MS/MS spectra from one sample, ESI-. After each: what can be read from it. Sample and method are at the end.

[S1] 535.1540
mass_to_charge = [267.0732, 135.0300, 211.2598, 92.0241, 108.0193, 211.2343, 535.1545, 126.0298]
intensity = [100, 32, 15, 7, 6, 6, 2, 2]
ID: Ion formula C20H23N8O10-; adduct and structure open. Likely class: Purine nucleosides. RT 7.5 min.
Assigned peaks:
- 535.1545 C20H23N8O10- (precursor)
- 135.0300 C4H7O5-

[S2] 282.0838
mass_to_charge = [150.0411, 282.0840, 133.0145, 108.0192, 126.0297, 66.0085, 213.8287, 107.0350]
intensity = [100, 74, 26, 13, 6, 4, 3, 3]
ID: C10H13N5O5, seen as [M-H]-. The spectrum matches Guanosine, N=c1nc(O)c2ncn(C3OC(CO)C(O)C3O)c2[nH]1 (MSI level 2). (Nucleosides, nucleotides, and analogues > Purine nucleosides). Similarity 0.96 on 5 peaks. RT 8.9 min.
Assigned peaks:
- 282.0840 C10H12N5O5- (precursor)
- 150.0411 C4H8NO5- loss of C6H4N4
- 133.0145 C4H5O5- loss of C6H7N5
- 107.0350 C3H7O4- loss of C7H5N5O

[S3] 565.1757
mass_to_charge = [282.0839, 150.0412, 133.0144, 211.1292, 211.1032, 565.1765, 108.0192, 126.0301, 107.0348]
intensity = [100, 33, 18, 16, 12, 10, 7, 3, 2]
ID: Ion formula C20H25N10O10-; adduct and structure open. RT 9.1 min.
Assigned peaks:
- 565.1765 C20H25N10O10- (precursor)
- 282.0839 C9H16NO9-
- 150.0412 C4H8NO5-
- 133.0144 C4H5O5-

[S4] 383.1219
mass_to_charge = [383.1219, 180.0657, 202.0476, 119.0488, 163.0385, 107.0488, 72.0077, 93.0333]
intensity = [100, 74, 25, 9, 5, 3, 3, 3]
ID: Ion formula C18H20N2NaO6-; adduct and structure open. This ion alone may not settle the call. RT 9.4 min.
Assigned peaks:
- 383.1219 C18H20N2NaO6- (precursor)
- 180.0657 C7H11NNaO3-
- 163.0385 C7H8NaO3-
- 119.0488 C6H8NaO-

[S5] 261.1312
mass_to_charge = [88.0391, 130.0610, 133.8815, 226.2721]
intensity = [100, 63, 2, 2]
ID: Ion formula C8H17N6O4-; adduct and structure open. Likely class: Carboxylic acids and derivatives. RT 11.0 min.

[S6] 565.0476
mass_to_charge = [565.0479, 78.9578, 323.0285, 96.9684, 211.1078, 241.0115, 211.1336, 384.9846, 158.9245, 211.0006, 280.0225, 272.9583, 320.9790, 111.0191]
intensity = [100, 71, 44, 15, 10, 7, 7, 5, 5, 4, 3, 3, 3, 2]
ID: Level 2: Uridine diphosphate glucose | C15H24N2O17P2 | [M-H]- | O=c1ccn(C2OC(COP(=O)(O)OP(=O)(O)OC3OC(CO)C(O)C(O)C3O)C(O)C2O)c(=O)[nH]1 Regioisomers cannot be ruled out by MS2. Class: Nucleosides, nucleotides, and analogues > Pyrimidine nucleotides. RT 13.3 min.
Assigned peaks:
- 565.0479 C15H23N2O17P2- (precursor)
- 384.9846 C9H11N2O11P2- loss of C6H12O6
- 323.0285 C9H12N2O9P-
- 320.9790 C6H11O11P2-
- 280.0225 C8H11NO8P-

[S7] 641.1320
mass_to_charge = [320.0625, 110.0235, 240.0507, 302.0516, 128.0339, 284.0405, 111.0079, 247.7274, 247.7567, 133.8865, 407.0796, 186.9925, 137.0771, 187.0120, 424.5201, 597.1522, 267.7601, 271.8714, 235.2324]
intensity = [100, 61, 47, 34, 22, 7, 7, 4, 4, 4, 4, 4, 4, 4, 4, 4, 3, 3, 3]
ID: Ion formula C22H29N2O20-; adduct and structure open. Likely class: Carboxylic acids and derivatives. This ion alone may not settle the call. RT 17.0 min.
Assigned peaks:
- 320.0625 C11H14NO10-
- 302.0516 C11H12NO9-

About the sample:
Organism or sample type: Mus musculus
Instrument: Thermo Q Exactive HF hybrid Orbitrap
Strain: C57BL/6J
Treatment: vehicle (PBS)
Extract: 80% methanol
Material: Retina
Time: postnatal day 10
Method: HILIC; SeQuant ZIC-pHILIC (150 x 2.1mm, 5um)
Health: normal control
Project: Postnatal hyperglycemia alters amino acid profile in retinas
